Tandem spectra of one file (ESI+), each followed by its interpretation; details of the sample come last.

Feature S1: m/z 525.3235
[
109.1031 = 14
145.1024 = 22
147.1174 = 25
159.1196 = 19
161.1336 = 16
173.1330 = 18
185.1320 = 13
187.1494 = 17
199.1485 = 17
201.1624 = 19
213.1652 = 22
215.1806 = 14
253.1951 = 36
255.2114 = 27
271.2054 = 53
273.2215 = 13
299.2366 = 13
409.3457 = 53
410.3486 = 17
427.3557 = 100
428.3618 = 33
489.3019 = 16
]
Level 3: related to the [M+H-2H2O]+ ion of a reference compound, CC(CCC(CCO)OS(=O)(=O)O)C1CCC2C3C(O)CC4CC(O)CCC4(C)C3CC(O)C12C, with +C3H6 (+42.0470 Da). That gives C29H49O6S+. The scaffold is a hypothesis. It comes off at 267 s.

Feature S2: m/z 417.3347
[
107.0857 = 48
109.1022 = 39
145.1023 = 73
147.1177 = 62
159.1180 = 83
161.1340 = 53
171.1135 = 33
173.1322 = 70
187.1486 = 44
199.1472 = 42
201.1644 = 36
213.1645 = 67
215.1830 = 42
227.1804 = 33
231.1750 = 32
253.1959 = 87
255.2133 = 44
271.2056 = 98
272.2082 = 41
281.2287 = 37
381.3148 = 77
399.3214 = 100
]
Ion formula C27H45O3+; adduct and structure open. Class: Steroids and steroid derivatives. (p = 1.00). It comes off at 237 s.

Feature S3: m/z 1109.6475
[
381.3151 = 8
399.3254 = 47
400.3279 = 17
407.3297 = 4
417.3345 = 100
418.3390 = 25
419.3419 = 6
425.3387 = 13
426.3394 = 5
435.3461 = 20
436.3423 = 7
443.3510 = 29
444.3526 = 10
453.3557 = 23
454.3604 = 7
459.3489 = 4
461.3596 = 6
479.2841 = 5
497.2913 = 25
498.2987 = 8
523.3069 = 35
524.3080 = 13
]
No confident match or formula. It comes off at 233 s.

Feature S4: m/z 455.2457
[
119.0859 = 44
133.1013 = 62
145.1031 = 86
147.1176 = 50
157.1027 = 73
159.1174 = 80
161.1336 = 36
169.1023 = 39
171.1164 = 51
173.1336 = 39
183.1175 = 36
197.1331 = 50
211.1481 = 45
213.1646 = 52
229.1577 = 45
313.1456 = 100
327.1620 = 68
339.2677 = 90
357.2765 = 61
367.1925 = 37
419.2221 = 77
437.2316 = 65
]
Ion formula C24H39O6S+; adduct and structure open. Class: Steroids and steroid derivatives. (p = 0.99). It comes off at 226 s.

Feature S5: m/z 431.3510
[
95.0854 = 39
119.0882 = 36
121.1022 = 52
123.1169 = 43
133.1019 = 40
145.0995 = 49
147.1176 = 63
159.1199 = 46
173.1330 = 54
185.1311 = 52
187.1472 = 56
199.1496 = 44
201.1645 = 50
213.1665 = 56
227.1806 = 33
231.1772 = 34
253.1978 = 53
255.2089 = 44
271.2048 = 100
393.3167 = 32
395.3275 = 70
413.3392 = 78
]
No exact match. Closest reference: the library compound, CC(CCC(O)CCO)C1CCC2C3C(O)CC4CC(O)CCC4(C)C3CC(O)C12C ([M+H-2H2O]+ 403.3207), shifted by +28.0313 (+C2H4). That gives C28H47O3+. Treat the relationship as a lead only. It comes off at 257 s.

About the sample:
Source given for the study: animalia
Instrument: maXis
Preparation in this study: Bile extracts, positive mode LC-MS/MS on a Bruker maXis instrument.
Method: positive mode LC-MS/MS, maXis
Material: bile
Project: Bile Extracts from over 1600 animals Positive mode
Keywords: Bile Acids, Animals, Bile Salts
